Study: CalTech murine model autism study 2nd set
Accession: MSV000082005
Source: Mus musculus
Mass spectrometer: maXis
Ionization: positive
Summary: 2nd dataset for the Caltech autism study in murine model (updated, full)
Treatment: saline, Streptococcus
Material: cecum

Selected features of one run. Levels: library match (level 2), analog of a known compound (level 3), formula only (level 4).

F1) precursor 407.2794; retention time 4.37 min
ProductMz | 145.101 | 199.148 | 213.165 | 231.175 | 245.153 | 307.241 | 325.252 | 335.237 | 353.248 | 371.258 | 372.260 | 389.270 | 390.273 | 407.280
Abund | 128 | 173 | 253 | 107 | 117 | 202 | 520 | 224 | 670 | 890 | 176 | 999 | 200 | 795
assignment | C11H13+ | C15H19+ | C16H21+ | C16H23O+ | C16H21O2+ | C23H31+ | C23H33O+ | C24H31O+ | C24H33O2+ | C24H35O3+ | - | C24H37O4+ | - | C24H39O5+ (precursor)
ID: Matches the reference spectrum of 3-alpha-7-beta-12-keto. Formula C24H38O5, ion [M+H]+, structure CC(CCC(=O)O)C1CCC2C3C(O)CC4CC(O)CCC4(C)C3CC(=O)C12C.

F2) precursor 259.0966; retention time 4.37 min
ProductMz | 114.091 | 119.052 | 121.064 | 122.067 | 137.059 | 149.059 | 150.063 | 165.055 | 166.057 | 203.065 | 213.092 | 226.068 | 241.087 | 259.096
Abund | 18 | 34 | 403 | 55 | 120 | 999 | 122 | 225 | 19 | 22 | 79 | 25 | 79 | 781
assignment | - | - | C8H9O+ from *C(C)c1ccc(O)cc1 | - | C8H9O2+ | C9H9O2+ from *C(=O)C(C)c1ccc(O)cc1 | - | C9H9O3+ from *C(C)C(=O)c1ccc(O)cc1O | - | - | C14H13O2+ | - | C15H13O3+ | C15H15O4+ (precursor)
ID: [M+H]+ of C15H14O4: O-Desmethylangolensin, CC(C(=O)c1ccc(O)cc1O)c1ccc(O)cc1. Likely class: Stilbenes.
Structure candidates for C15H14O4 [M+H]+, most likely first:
- O-Desmethylangolensin, CC(C(=O)c1ccc(O)cc1O)c1ccc(O)cc1 (0.96)
- none of these (0.04)

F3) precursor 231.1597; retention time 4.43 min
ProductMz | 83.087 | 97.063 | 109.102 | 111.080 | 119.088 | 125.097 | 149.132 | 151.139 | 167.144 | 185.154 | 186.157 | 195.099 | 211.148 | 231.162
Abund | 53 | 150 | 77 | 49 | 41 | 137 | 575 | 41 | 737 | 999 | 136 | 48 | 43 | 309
assignment | C6H11+ | - | C8H13+ | C7H11O+ | - | C8H13O+ | C11H17+ | - | C11H19O+ | C11H21O2+ | - | - | - | -
ID: C12H23O4+; most likely C12H22O4 as [M+H]+. No structure assigned.

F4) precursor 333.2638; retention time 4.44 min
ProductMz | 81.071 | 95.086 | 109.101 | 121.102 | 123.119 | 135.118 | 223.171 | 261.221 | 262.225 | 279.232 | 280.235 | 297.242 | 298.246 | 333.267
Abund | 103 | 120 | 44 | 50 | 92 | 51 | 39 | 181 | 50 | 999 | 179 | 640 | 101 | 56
assignment | C6H9+ | C7H11+ | C8H13+ | C9H13+ | - | C10H15+ | - | C18H29O+ | - | C18H31O2+ | - | C18H33O3+ | - | C18H37O5+ (precursor)
ID: C18H37O5+; most likely C18H36O5 as [M+H]+. No structure assigned.

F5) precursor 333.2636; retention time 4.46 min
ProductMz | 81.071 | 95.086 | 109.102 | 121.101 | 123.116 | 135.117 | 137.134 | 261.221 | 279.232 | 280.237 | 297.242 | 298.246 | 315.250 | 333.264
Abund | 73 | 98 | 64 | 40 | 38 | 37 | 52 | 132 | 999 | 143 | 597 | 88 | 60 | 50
assignment | C6H9+ | C7H11+ | C8H13+ | C9H13+ | - | - | C10H17+ | C18H29O+ | C18H31O2+ | - | C18H33O3+ | - | - | C18H37O5+ (precursor)
ID: C18H37O5+; most likely C18H36O5 as [M+H]+. No structure assigned.

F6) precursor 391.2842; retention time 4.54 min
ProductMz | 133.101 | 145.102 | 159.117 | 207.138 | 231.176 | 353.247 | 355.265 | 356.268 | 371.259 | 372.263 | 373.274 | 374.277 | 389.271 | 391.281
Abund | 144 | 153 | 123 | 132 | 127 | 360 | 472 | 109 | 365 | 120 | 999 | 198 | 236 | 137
assignment | C10H13+ | C11H13+ | C12H15+ | C13H19O2+ | C16H23O+ | - | C24H35O2+ | - | - | - | C24H37O3+ | - | - | C24H39O4+ (precursor)
ID: Composition C24H39O4+; not identified further.

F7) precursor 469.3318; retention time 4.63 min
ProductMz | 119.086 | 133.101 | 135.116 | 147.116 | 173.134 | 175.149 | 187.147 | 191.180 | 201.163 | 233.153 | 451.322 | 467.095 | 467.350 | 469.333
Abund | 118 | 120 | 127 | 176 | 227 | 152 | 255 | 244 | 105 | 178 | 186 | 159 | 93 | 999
assignment | C9H11+ | C10H13+ | C10H15+ | C11H15+ | C13H17+ | C13H19+ | C14H19+ | C14H23+ | C15H21+ | C15H21O2+ | C30H43O3+ | - | - | C30H45O4+ (precursor)
ID: Composition C30H45O4+; not identified further.
Structure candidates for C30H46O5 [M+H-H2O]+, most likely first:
- Quillaic acid, CC1(C)CCC2(C(=O)O)C(O)CC3(C)C(=CCC4C5(C)CCC(O)C(C)(C=O)C5CCC43C)C2C1 (0.16)
- none of these (0.84)

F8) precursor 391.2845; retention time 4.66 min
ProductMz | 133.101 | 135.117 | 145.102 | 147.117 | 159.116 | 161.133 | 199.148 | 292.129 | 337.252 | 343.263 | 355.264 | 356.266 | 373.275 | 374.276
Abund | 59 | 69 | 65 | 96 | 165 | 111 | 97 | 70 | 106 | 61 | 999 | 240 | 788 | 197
assignment | C10H13+ | C10H15+ | C11H13+ | C11H15+ | C12H15+ | C12H17+ | C15H19+ | - | C24H33O+ | C23H35O2+ | C24H35O2+ | - | C24H37O3+ | -
ID: Composition C24H39O4+; not identified further.

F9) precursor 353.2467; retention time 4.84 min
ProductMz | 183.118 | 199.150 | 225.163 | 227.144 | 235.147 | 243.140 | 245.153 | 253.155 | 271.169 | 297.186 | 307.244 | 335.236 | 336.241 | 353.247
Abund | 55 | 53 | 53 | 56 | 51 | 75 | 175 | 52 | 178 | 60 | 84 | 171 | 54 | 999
assignment | C14H15+ | C15H19+ | C17H21+ | C16H19O+ | C18H19+ | C16H19O2+ | C16H21O2+ | - | C18H23O2+ | C20H25O2+ | C23H31+ | C24H31O+ | - | C24H33O2+ (precursor)
ID: Composition C24H33O2+; not identified further.

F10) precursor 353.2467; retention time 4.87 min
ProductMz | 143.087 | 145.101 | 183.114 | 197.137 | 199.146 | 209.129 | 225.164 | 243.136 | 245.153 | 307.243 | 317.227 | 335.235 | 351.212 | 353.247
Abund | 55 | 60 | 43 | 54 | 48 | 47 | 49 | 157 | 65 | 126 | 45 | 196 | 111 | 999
assignment | C11H11+ | C11H13+ | - | - | - | - | C17H21+ | - | C16H21O2+ | C23H31+ | C24H29+ | C24H31O+ | - | C24H33O2+ (precursor)
ID: Composition C24H33O2+; not identified further.
Structure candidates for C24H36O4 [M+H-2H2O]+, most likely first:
- 3,12-Diketocholanic acid, CC(CCC(=O)O)C1CCC2C3CCC4CC(=O)CCC4(C)C3CC(=O)C12C (0.16)
- 7,12-Dioxo-5beta-cholan-24-oic acid, CC(CCC(=O)O)C1CCC2C3C(=O)CC4CCCCC4(C)C3CC(=O)C12C (0.06)
- none of these (0.78)

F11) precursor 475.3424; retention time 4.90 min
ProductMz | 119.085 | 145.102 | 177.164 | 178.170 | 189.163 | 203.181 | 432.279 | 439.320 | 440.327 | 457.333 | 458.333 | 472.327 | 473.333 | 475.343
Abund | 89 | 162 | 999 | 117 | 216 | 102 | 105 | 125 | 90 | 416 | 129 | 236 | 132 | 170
assignment | C9H11+ | C11H13+ | C13H21+ | - | C14H21+ | C15H23+ | - | C29H43O3+ | - | C29H45O4+ | - | - | - | C29H47O5+ (precursor)
ID: Composition C29H47O5+; not identified further.

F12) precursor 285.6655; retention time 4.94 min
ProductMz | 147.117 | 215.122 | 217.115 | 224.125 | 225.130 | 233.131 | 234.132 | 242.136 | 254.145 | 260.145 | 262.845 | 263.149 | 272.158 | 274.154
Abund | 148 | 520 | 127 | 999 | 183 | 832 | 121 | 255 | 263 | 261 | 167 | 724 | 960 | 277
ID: No annotation.

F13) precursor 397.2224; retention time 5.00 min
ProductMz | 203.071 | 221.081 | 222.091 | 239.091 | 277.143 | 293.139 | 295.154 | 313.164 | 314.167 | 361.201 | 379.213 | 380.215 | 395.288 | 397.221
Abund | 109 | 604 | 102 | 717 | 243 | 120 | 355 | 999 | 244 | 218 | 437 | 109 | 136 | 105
assignment | C12H11O3+ | C12H13O4+ | C12H14O4+• | C12H15O5+ | C16H21O4+ | C16H21O5+ | C16H23O5+ | C16H25O6+ | - | C21H29O5+ | C21H31O6+ | - | - | C21H33O7+ (precursor)
ID: C21H33O7+; most likely C21H32O7 as [M+H]+. No structure assigned.

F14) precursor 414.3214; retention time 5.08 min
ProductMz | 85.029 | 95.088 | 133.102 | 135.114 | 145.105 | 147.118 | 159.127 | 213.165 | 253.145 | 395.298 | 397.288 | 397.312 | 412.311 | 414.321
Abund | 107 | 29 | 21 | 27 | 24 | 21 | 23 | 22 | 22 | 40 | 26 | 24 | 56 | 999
assignment | C4H5O2+ | - | C10H13+ | - | - | C11H15+ | - | C16H21+ | - | - | - | - | - | C23H44NO5+ (precursor)
ID: Level 3: CAR 16:1;O | C23H43NO5 | [M+H]+. Only the carbons, unsaturation and extra oxygens of the chain are known.

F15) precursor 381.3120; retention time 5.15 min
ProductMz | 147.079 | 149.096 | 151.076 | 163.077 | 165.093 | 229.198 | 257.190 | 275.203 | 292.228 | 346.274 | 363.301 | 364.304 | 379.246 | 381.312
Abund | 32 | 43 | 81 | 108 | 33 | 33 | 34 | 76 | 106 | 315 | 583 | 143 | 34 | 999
assignment | C10H11O+ | C10H13O+ | C9H11O2+ | C10H11O2+ | C10H13O2+ | - | - | - | C18H30NO2+ | C22H36NO2+ | C22H39N2O2+ | - | - | C22H41N2O3+ (precursor)
ID: Tentative composition C22H41N2O3+.

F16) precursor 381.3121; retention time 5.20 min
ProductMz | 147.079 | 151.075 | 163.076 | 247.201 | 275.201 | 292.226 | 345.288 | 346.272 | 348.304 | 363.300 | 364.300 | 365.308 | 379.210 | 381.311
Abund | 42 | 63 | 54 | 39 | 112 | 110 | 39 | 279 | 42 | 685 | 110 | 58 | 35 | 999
assignment | - | C9H11O2+ | C10H11O2+ | C12H27N2O3+ | - | C18H30NO2+ | C22H37N2O+ | C22H36NO2+ | - | C22H39N2O2+ | - | - | - | C22H41N2O3+ (precursor)
ID: Tentative composition C22H41N2O3+.

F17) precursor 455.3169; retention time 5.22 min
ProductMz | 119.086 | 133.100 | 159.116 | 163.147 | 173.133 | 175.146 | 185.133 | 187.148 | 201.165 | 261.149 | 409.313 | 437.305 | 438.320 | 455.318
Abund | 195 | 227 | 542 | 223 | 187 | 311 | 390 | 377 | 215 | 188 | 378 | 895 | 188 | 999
assignment | C9H11+ | - | C12H15+ | - | C13H17+ | - | C14H17+ | C14H19+ | C15H21+ | C16H21O3+ | C28H41O2+ | C29H41O3+ | - | C29H43O4+ (precursor)
ID: Composition C29H43O4+; not identified further.

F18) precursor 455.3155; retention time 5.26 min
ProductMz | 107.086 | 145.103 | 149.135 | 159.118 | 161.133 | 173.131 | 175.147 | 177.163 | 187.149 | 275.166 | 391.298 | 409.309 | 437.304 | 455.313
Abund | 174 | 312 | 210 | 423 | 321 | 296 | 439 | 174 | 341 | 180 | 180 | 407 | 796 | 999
assignment | C8H11+ | - | - | - | C12H17+ | - | - | - | C14H19+ | C17H23O3+ | C28H39O+ | C28H41O2+ | C29H41O3+ | C29H43O4+ (precursor)
ID: Composition C29H43O4+; not identified further.

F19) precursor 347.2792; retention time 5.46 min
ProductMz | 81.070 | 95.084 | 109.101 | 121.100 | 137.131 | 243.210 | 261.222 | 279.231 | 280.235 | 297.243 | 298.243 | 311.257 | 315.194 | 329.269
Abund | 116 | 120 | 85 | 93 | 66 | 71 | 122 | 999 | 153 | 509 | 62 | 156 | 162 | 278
assignment | C6H9+ | C7H11+ | C8H13+ | - | - | C18H27+ | C18H29O+ | C18H31O2+ | - | C18H33O3+ | - | C19H35O3+ | - | C19H37O4+
ID: C19H39O5+; most likely C19H38O5 as [M+H]+. No structure assigned.
Structure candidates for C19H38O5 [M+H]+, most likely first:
- 9,18-dihydroxy-10-methoxyoctadecanoic acid, COC(CCCCCCCCO)C(O)CCCCCCCC(=O)O (0.05)
- 10,18-dihydroxy-9-methoxyoctadecanoic acid, COC(CCCCCCCC(=O)O)C(O)CCCCCCCCO (0.05)
- methyl 9,10,18-trihydroxyoctadecanoate, COC(=O)CCCCCCCC(O)C(O)CCCCCCCCO (0.03)
- none of these (0.87)

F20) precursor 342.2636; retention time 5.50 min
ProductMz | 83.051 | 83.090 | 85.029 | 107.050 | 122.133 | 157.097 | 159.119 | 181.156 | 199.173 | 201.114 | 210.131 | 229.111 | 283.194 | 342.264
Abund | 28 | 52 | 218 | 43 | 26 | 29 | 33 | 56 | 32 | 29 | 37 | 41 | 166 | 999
assignment | - | - | C4H5O2+ | C7H7O+ | - | - | - | - | - | C10H17O4+ | - | - | - | C19H36NO4+ (precursor)
ID: Lipid: CAR 12:1 (C19H35NO4, [M+H]+).

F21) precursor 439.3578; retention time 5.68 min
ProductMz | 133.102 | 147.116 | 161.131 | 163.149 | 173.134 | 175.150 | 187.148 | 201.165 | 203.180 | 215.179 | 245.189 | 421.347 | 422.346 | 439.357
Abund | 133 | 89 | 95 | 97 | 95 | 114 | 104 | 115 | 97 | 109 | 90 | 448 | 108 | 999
assignment | C10H13+ | C11H15+ | - | C12H19+ | C13H17+ | C13H19+ | C14H19+ | C15H21+ | C15H23+ | C16H23+ | C17H25O+ | C30H45O+ | - | C30H47O2+ (precursor)
ID: Composition C30H47O2+; not identified further.

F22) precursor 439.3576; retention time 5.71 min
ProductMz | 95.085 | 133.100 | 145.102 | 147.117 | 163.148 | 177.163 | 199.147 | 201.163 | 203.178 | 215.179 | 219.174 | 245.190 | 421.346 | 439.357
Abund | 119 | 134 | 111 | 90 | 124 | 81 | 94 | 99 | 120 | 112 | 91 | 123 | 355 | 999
assignment | C7H11+ | C10H13+ | C11H13+ | C11H15+ | C12H19+ | C13H21+ | C15H19+ | C15H21+ | - | C16H23+ | C15H23O+ | C17H25O+ | C30H45O+ | C30H47O2+ (precursor)
ID: Composition C30H47O2+; not identified further.

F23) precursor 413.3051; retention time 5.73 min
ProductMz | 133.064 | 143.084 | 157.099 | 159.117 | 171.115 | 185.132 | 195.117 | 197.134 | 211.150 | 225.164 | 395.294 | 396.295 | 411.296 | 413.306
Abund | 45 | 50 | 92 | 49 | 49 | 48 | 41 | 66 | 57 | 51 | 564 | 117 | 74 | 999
assignment | C9H9O+ | - | - | C12H15+ | - | C14H17+ | C15H15+ | C15H17+ | C16H19+ | C17H21+ | C27H39O2+ | - | - | C27H41O3+ (precursor)
ID: Composition C27H41O3+; not identified further. Likely class: Steroids and steroid derivatives.
Structure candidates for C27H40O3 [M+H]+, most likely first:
- Calcipotriol, C=C1C(=CC=C2CCCC3(C)C2CCC3C(C)C=CC(O)C2CC2)CC(O)CC1O (0.24)
- CC(=O)C(C)C=CC(C)C1CCC2C(C=CC3=C(C)C(O)CC(O)C3)=CCCC21C (0.05)
- CCC(C)C=CC(C)C1CCC2C34C=CC5(CC(O)CCC5(C)C3=CCC12C)OO4 (0.04)
- none of these (0.67)

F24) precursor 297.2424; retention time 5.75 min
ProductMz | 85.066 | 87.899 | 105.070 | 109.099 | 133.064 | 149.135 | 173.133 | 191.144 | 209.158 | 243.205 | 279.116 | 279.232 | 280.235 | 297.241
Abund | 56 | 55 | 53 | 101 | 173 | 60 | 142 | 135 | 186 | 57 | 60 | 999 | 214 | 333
assignment | C5H9O+ | - | C8H9+ | - | C9H9O+ | - | - | - | - | - | - | C18H31O2+ | - | C18H33O3+ (precursor)
ID: Composition C18H33O3+; not identified further. Possibly formed in the source.

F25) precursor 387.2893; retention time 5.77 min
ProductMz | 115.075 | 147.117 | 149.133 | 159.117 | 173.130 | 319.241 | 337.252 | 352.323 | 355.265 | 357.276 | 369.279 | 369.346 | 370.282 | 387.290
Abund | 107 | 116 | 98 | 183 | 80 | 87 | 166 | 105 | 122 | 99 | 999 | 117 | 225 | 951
assignment | C6H11O2+ | C11H15+ | C11H17+ | C12H15+ | - | C24H31+ | C24H33O+ | - | C24H35O2+ | - | C25H37O2+ | - | - | C25H39O3+ (precursor)
ID: Composition C25H39O3+; not identified further.

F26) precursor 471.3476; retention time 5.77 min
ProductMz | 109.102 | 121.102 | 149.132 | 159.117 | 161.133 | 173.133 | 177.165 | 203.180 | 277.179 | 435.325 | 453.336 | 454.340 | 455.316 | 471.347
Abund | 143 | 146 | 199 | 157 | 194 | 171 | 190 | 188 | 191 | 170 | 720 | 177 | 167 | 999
assignment | C8H13+ | C9H13+ | C11H17+ | C12H15+ | C12H17+ | C13H17+ | C13H21+ | C15H23+ | C17H25O3+ | C30H43O2+ | C30H45O3+ | - | C29H43O4+ | C30H47O4+ (precursor)
ID: Composition C30H47O4+; not identified further.

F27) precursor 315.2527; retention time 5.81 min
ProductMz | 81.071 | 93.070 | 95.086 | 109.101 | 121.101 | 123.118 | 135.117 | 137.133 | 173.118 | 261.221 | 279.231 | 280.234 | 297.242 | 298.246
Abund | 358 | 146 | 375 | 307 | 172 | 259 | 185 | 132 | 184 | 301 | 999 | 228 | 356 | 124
assignment | C6H9+ | C7H9+ | C7H11+ | C8H13+ | C9H13+ | C9H15+ | C10H15+ | C10H17+ | C9H17O3+ | C18H29O+ | C18H31O2+ | - | C18H33O3+ | -
ID: Composition C18H35O4+; not identified further.

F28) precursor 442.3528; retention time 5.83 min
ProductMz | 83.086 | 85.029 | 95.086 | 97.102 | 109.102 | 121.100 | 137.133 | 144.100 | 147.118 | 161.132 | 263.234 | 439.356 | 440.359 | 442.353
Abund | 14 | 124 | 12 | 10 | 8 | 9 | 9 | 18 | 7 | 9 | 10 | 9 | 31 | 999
assignment | C6H11+ | C4H5O2+ | C7H11+ | C7H13+ | C8H13+ | - | C10H17+ | - | C11H15+ | C12H17+ | - | - | - | C25H48NO5+ (precursor)
ID: Composition C25H48NO5+; not identified further.

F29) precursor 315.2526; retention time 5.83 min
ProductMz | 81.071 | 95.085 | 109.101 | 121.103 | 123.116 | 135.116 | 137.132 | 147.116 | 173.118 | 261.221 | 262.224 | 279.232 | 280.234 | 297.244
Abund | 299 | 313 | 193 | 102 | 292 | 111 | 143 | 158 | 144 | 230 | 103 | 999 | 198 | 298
assignment | C6H9+ | C7H11+ | C8H13+ | - | C9H15+ | C10H15+ | C10H17+ | C11H15+ | - | C18H29O+ | - | C18H31O2+ | - | C18H33O3+
ID: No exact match. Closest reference: 1beta,3alpha,7alpha-Trihydroxy-5beta-cholan-24-oic Acid, CC(CCC(=O)O)C1CCC2C3C(O)CC4CC(O)CC(O)C4(C)C3CCC12C ([M+H-H2O]+ 391.2843), shifted by -76.0313 (-C6H4). (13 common, 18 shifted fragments) That gives C18H35O4+. The formula is firmer than the structure.

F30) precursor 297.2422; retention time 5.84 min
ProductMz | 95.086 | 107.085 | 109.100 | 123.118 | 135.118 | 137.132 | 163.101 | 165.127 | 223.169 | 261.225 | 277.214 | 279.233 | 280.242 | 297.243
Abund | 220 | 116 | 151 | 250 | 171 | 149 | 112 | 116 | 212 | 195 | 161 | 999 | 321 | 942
assignment | C7H11+ | C8H11+ | C8H13+ | C9H15+ | C10H15+ | C10H17+ | - | C11H17O+ | C14H23O2+ | - | - | C18H31O2+ | - | -
ID: Composition C18H33O3+; not identified further.

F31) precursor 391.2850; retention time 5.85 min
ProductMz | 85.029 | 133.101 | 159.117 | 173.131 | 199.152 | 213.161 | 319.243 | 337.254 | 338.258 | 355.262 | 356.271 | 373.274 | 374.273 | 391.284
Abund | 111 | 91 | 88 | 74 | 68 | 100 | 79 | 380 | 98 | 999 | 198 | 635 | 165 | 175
assignment | - | - | C12H15+ | - | - | - | C24H31+ | C24H33O+ | - | C24H35O2+ | C24H36O2+• | C24H37O3+ | - | C24H39O4+ (precursor)
ID: C24H38O4, [M+H]+: 3a,7k-chenodeoxy-cholic-acid or an isomer (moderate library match). C1C(=O)C2C(CCC3(C)C(C(C)CCC(=O)O)CCC23)C2(C)CCC(O)CC12

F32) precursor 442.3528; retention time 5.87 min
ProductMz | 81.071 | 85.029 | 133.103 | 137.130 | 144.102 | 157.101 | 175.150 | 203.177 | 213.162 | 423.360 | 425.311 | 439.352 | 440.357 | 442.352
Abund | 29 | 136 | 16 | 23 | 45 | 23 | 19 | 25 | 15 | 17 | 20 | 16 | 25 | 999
assignment | C6H9+ | C4H5O2+ | - | - | C7H14NO2+ | C12H13+ | - | - | - | - | - | - | - | C25H48NO5+ (precursor)
ID: Lipid: CAR 18:1;O (C25H47NO5, [M+H]+). Only the carbons, unsaturation and extra oxygens of the chain are known.

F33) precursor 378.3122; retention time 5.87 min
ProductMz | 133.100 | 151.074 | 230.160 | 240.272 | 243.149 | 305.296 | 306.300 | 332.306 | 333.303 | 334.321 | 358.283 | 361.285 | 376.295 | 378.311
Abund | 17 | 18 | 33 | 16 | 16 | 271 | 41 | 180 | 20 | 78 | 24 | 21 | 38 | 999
assignment | - | - | - | - | - | C20H37N2+ | - | C21H38N3+ | - | C21H40N3+ | - | C22H37N2O2+ | - | C22H40N3O2+ (precursor)
ID: C22H40N3O2+; most likely C22H39N3O2 as [M+H]+. No structure assigned.
Structure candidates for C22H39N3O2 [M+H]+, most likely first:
- CCCCCCCCCCCCCCCC1NC(C(=O)O)Cc2[nH]cnc21 (in silico) (0.19)
- none of these (0.81)
